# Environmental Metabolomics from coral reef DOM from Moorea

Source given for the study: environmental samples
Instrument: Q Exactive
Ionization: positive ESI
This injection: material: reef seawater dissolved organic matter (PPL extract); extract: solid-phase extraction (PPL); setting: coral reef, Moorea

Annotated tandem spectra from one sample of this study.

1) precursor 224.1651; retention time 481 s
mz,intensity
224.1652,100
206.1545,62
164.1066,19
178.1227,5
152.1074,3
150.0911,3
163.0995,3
C13H22NO2+; most likely C13H21NO2 as [M+H]+. No structure assigned. (p = 0.86).
Assigned peaks: 150.0911 = C9H12NO+; 152.1074 = C9H14NO+; 164.1066 = C10H14NO+; 178.1227 = C11H16NO+; 206.1545 = C13H20NO+; 224.1652 = C13H22NO2+ (precursor)

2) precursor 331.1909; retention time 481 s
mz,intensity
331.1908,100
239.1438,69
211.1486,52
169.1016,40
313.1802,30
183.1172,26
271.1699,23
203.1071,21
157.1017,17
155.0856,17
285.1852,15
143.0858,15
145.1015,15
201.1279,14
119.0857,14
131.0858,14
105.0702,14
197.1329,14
Ion formula C20H27O4+; adduct and structure open. (p = 1.00).
Assigned peaks: 105.0702 = C8H9+; 119.0857 = C9H11+; 131.0858 = C10H11+; 143.0858 = C11H11+; 145.1015 = C11H13+; 155.0856 = C12H11+; 157.1017 = C12H13+; 169.1016 = C13H13+; 183.1172 = C14H15+; 197.1329 = C15H17+; 201.1279 = C14H17O+; 203.1071 = C13H15O2+; 211.1486 = C16H19+; 239.1438 = C17H19O+; 271.1699 = C18H23O2+; 285.1852 = C19H25O2+; 313.1802 = C20H25O3+; 331.1908 = C20H27O4+ (precursor)

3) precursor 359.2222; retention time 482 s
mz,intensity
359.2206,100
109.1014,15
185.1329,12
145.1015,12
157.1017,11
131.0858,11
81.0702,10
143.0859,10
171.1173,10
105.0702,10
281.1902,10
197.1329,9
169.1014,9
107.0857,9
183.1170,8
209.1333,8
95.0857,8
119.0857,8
Ion formula C22H31O4+; adduct and structure open. (p = 1.00).
Assigned peaks: 81.0702 = C6H9+; 95.0857 = C7H11+; 105.0702 = C8H9+; 107.0857 = C8H11+; 109.1014 = C8H13+; 119.0857 = C9H11+; 131.0858 = C10H11+; 143.0859 = C11H11+; 145.1015 = C11H13+; 157.1017 = C12H13+; 169.1014 = C13H13+; 171.1173 = C13H15+; 183.1170 = C14H15+; 185.1329 = C14H17+; 197.1329 = C15H17+; 209.1333 = C16H17+; 281.1902 = C20H25O+; 359.2206 = C22H31O4+ (precursor)

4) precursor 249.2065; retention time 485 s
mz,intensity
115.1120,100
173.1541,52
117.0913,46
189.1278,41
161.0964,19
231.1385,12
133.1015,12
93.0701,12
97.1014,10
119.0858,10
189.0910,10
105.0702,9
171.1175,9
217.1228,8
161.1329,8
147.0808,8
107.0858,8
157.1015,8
C13H29O4+; most likely C13H28O4 as [M+H]+. No structure assigned. Class: Organooxygen compounds. (p = 0.99).
Assigned peaks: 93.0701 = C7H9+; 97.1014 = C7H13+; 105.0702 = C8H9+; 107.0858 = C8H11+; 115.1120 = C7H15O+; 117.0913 = C6H13O2+; 119.0858 = C9H11+; 133.1015 = C10H13+; 161.1329 = C12H17+; 173.1541 = C10H21O2+

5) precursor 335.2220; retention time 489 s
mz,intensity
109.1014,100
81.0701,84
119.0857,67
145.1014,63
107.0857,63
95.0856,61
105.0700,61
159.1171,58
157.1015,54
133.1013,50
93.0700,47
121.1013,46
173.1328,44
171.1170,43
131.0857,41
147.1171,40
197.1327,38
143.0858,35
C20H31O4+; most likely C20H30O4 as [M+H]+. No structure assigned. (p = 0.88).
Assigned peaks: 81.0701 = C6H9+; 93.0700 = C7H9+; 95.0856 = C7H11+; 105.0700 = C8H9+; 107.0857 = C8H11+; 109.1014 = C8H13+; 119.0857 = C9H11+; 121.1013 = C9H13+; 131.0857 = C10H11+; 133.1013 = C10H13+; 143.0858 = C11H11+; 145.1014 = C11H13+; 147.1171 = C11H15+; 157.1015 = C12H13+; 159.1171 = C12H15+; 171.1170 = C13H15+; 173.1328 = C13H17+

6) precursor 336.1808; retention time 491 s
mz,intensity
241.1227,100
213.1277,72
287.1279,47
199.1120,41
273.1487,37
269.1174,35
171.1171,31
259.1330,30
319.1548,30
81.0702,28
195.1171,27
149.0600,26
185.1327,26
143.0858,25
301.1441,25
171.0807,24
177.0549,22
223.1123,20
Ion formula C18H26NO5+; adduct and structure open. (p = 1.00).
Assigned peaks: 81.0702 = C6H9+; 143.0858 = C11H11+; 149.0600 = C9H9O2+; 171.0807 = C12H11O+; 171.1171 = C13H15+; 177.0549 = C10H9O3+; 185.1327 = C14H17+; 195.1171 = C15H15+; 199.1120 = C14H15O+; 213.1277 = C15H17O+; 223.1123 = C16H15O+; 241.1227 = C16H17O2+; 259.1330 = C16H19O3+; 269.1174 = C17H17O3+; 273.1487 = C17H21O3+; 287.1279 = C17H19O4+; 301.1441 = C18H21O4+; 319.1548 = C18H23O5+

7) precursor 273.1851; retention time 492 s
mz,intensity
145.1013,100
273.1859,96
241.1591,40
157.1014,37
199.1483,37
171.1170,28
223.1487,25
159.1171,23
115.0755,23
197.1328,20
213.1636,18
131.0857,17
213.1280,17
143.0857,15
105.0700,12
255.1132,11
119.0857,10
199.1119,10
Ion formula C18H25O2+; adduct and structure open. (p = 0.96).
Assigned peaks: 105.0700 = C8H9+; 115.0755 = C6H11O2+; 119.0857 = C9H11+; 131.0857 = C10H11+; 143.0857 = C11H11+; 145.1013 = C11H13+; 157.1014 = C12H13+; 159.1171 = C12H15+; 171.1170 = C13H15+; 197.1328 = C15H17+; 199.1119 = C14H15O+; 199.1483 = C15H19+; 213.1280 = C15H17O+; 213.1636 = C16H21+; 223.1487 = C17H19+; 241.1591 = C17H21O+; 273.1859 = C18H25O2+ (precursor)

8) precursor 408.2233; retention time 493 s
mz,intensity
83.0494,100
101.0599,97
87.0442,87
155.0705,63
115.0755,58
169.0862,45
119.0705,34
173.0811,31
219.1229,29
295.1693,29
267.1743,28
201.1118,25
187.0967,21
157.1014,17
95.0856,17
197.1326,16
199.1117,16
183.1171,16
C18H34NO9+; most likely C18H30O9 as [M+NH4]+. No structure assigned. Class: Carboxylic acids and derivatives. (p = 0.94).
Assigned peaks: 83.0494 = C5H7O+; 87.0442 = C4H7O2+; 95.0856 = C7H11+; 101.0599 = C5H9O2+; 115.0755 = C6H11O2+; 119.0705 = C5H11O3+; 155.0705 = C8H11O3+; 157.1014 = C12H13+; 169.0862 = C9H13O3+; 173.0811 = C8H13O4+; 183.1171 = C14H15+; 187.0967 = C9H15O4+; 197.1326 = C15H17+; 199.1117 = C14H15O+; 201.1118 = C10H17O4+; 219.1229 = C10H19O5+

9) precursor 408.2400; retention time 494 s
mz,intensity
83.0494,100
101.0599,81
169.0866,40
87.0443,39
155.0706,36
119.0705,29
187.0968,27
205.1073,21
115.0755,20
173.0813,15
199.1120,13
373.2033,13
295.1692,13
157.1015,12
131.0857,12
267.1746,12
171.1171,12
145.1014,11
C22H34NO6+; most likely C22H30O6 as [M+NH4]+. No structure assigned. (p = 0.97).
Assigned peaks: 83.0494 = C5H7O+; 87.0443 = C4H7O2+; 101.0599 = C5H9O2+; 115.0755 = C6H11O2+; 119.0705 = C5H11O3+; 131.0857 = C10H11+; 145.1014 = C11H13+; 155.0706 = C8H11O3+; 157.1015 = C12H13+; 169.0866 = C9H13O3+; 171.1171 = C13H15+; 173.0813 = C8H13O4+; 187.0968 = C9H15O4+; 199.1120 = C14H15O+; 205.1073 = C9H17O5+; 267.1746 = C19H23O+; 295.1692 = C20H23O2+; 373.2033 = C22H29O5+

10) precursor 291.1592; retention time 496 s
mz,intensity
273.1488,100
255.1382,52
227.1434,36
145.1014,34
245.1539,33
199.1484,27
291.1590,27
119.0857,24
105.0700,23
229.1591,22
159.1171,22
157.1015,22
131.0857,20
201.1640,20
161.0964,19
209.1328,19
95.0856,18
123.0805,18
Ion formula C17H23O4+; adduct and structure open. (p = 1.00).
Assigned peaks: 95.0856 = C7H11+; 105.0700 = C8H9+; 119.0857 = C9H11+; 123.0805 = C8H11O+; 131.0857 = C10H11+; 145.1014 = C11H13+; 157.1015 = C12H13+; 159.1171 = C12H15+; 161.0964 = C11H13O+; 199.1484 = C15H19+; 201.1640 = C15H21+; 209.1328 = C16H17+; 227.1434 = C16H19O+; 229.1591 = C16H21O+; 245.1539 = C16H21O2+; 255.1382 = C17H19O2+; 273.1488 = C17H21O3+; 291.1590 = C17H23O4+ (precursor)

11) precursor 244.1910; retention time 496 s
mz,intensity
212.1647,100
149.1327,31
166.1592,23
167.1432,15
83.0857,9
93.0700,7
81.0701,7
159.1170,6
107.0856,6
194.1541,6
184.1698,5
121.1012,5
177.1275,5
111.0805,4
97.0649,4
C13H26NO3+; most likely C13H25NO3 as [M+H]+. No structure assigned. Class: Fatty Acyls. (p = 1.00).
Assigned peaks: 81.0701 = C6H9+; 83.0857 = C6H11+; 93.0700 = C7H9+; 97.0649 = C6H9O+; 107.0856 = C8H11+; 111.0805 = C7H11O+; 121.1012 = C9H13+; 149.1327 = C11H17+; 159.1170 = C12H15+; 166.1592 = C11H20N+; 167.1432 = C11H19O+; 177.1275 = C12H17O+; 184.1698 = C11H22NO+; 194.1541 = C12H20NO+; 212.1647 = C12H22NO2+

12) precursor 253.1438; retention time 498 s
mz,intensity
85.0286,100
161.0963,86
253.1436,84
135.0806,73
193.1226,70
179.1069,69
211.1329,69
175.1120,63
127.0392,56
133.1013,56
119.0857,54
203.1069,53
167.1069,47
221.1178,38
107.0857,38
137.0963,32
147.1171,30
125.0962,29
Formula C14H20O4 ([M+H]+), rings plus double bonds: 5. No structure assigned.
Assigned peaks: 85.0286 = C4H5O2+; 107.0857 = C8H11+; 119.0857 = C9H11+; 125.0962 = C8H13O+; 127.0392 = C6H7O3+; 133.1013 = C10H13+; 135.0806 = C9H11O+; 137.0963 = C9H13O+; 147.1171 = C11H15+; 161.0963 = C11H13O+; 167.1069 = C10H15O2+; 175.1120 = C12H15O+; 179.1069 = C11H15O2+; 193.1226 = C12H17O2+; 203.1069 = C13H15O2+; 211.1329 = C12H19O3+; 221.1178 = C13H17O3+; 253.1436 = C14H21O4+ (precursor)

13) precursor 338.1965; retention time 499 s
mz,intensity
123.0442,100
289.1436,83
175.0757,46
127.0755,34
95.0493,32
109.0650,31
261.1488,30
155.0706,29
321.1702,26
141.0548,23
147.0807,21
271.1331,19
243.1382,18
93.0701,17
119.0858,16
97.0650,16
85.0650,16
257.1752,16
Ion formula C18H28NO5+; adduct and structure open. (p = 1.00).
Assigned peaks: 85.0650 = C5H9O+; 93.0701 = C7H9+; 95.0493 = C6H7O+; 97.0650 = C6H9O+; 109.0650 = C7H9O+; 119.0858 = C9H11+; 123.0442 = C7H7O2+; 127.0755 = C7H11O2+; 141.0548 = C7H9O3+; 147.0807 = C10H11O+; 155.0706 = C8H11O3+; 175.0757 = C11H11O2+; 243.1382 = C16H19O2+; 257.1752 = C14H25O4+; 261.1488 = C16H21O3+; 271.1331 = C17H19O3+; 289.1436 = C17H21O4+; 321.1702 = C18H25O5+

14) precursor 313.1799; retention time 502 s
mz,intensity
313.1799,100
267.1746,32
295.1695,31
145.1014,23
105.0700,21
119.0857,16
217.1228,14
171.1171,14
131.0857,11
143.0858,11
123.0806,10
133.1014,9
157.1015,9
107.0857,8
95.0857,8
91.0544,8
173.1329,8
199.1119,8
Ion formula C20H25O3+; adduct and structure open. (p = 1.00).
Assigned peaks: 91.0544 = C7H7+; 95.0857 = C7H11+; 105.0700 = C8H9+; 107.0857 = C8H11+; 119.0857 = C9H11+; 123.0806 = C8H11O+; 131.0857 = C10H11+; 133.1014 = C10H13+; 143.0858 = C11H11+; 145.1014 = C11H13+; 157.1015 = C12H13+; 171.1171 = C13H15+; 173.1329 = C13H17+; 199.1119 = C14H15O+; 217.1228 = C14H17O2+; 267.1746 = C19H23O+; 295.1695 = C20H23O2+; 313.1799 = C20H25O3+ (precursor)

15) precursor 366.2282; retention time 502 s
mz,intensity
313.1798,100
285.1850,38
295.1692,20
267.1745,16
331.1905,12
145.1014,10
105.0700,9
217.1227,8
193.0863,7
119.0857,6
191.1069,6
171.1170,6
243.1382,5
C20H32NO5+; most likely C20H28O5 as [M+NH4]+. No structure assigned. (p = 0.99).
Assigned peaks: 105.0700 = C8H9+; 119.0857 = C9H11+; 145.1014 = C11H13+; 171.1170 = C13H15+; 191.1069 = C12H15O2+; 193.0863 = C11H13O3+; 217.1227 = C14H17O2+; 267.1745 = C19H23O+; 285.1850 = C19H25O2+; 295.1692 = C20H23O2+; 313.1798 = C20H25O3+; 331.1905 = C20H27O4+

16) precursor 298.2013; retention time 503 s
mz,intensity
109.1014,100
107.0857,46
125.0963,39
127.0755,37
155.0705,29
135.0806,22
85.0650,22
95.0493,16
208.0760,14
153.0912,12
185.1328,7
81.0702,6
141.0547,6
Ion formula C16H28NO4+; adduct and structure open. (p = 1.00).
Assigned peaks: 81.0702 = C6H9+; 85.0650 = C5H9O+; 95.0493 = C6H7O+; 107.0857 = C8H11+; 109.1014 = C8H13+; 125.0963 = C8H13O+; 127.0755 = C7H11O2+; 135.0806 = C9H11O+; 141.0547 = C7H9O3+; 153.0912 = C9H13O2+; 155.0705 = C8H11O3+; 185.1328 = C14H17+

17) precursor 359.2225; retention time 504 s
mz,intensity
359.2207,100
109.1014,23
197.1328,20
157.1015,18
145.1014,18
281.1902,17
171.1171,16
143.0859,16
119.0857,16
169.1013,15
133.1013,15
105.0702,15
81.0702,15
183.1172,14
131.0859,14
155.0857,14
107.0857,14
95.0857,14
Ion formula C22H31O4+; adduct and structure open. (p = 1.00).
Assigned peaks: 81.0702 = C6H9+; 95.0857 = C7H11+; 105.0702 = C8H9+; 107.0857 = C8H11+; 109.1014 = C8H13+; 119.0857 = C9H11+; 131.0859 = C10H11+; 133.1013 = C10H13+; 143.0859 = C11H11+; 145.1014 = C11H13+; 155.0857 = C12H11+; 157.1015 = C12H13+; 169.1013 = C13H13+; 171.1171 = C13H15+; 183.1172 = C14H15+; 197.1328 = C15H17+; 281.1902 = C20H25O+; 359.2207 = C22H31O4+ (precursor)

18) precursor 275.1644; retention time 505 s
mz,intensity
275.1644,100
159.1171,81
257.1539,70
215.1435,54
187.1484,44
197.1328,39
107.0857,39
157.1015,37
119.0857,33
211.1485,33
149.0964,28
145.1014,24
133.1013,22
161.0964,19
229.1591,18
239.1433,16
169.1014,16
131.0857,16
Ion formula C17H23O3+; adduct and structure open. (p = 1.00).
Assigned peaks: 107.0857 = C8H11+; 119.0857 = C9H11+; 131.0857 = C10H11+; 133.1013 = C10H13+; 145.1014 = C11H13+; 149.0964 = C10H13O+; 157.1015 = C12H13+; 159.1171 = C12H15+; 161.0964 = C11H13O+; 169.1014 = C13H13+; 187.1484 = C14H19+; 197.1328 = C15H17+; 211.1485 = C16H19+; 215.1435 = C15H19O+; 229.1591 = C16H21O+; 239.1433 = C17H19O+; 257.1539 = C17H21O2+; 275.1644 = C17H23O3+ (precursor)

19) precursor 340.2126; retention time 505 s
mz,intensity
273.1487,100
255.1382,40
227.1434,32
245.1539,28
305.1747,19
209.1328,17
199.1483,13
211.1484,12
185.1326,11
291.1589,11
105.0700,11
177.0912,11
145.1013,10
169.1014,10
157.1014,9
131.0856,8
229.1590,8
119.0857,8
Ion formula C18H30NO5+; adduct and structure open. (p = 1.00).
Assigned peaks: 105.0700 = C8H9+; 119.0857 = C9H11+; 131.0856 = C10H11+; 145.1013 = C11H13+; 157.1014 = C12H13+; 169.1014 = C13H13+; 177.0912 = C11H13O2+; 185.1326 = C14H17+; 199.1483 = C15H19+; 209.1328 = C16H17+; 211.1484 = C16H19+; 227.1434 = C16H19O+; 229.1590 = C16H21O+; 245.1539 = C16H21O2+; 255.1382 = C17H19O2+; 273.1487 = C17H21O3+; 291.1589 = C17H23O4+; 305.1747 = C18H25O4+

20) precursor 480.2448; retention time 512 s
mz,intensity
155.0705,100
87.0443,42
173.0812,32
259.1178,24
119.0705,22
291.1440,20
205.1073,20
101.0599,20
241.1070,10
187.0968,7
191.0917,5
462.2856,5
C21H38NO11+; most likely C21H34O11 as [M+NH4]+. No structure assigned. Class: Carboxylic acids and derivatives. (p = 0.99).
Candidates for C21H34O11 [M+NH4]+, with the chance of each: 18% COC(=O)CC(C)OC(=O)CC(C)OC(=O)CC(C)OC(=O)CC(C)OC(=O)CC(C)O (in silico); 82% other
Assigned peaks: 87.0443 = C4H7O2+; 101.0599 = C5H9O2+; 119.0705 = C5H11O3+; 155.0705 = C8H11O3+; 173.0812 = C8H13O4+; 187.0968 = C9H15O4+; 191.0917 = C8H15O5+; 205.1073 = C9H17O5+; 241.1070 = C12H17O5+; 259.1178 = C12H19O6+; 291.1440 = C13H23O7+
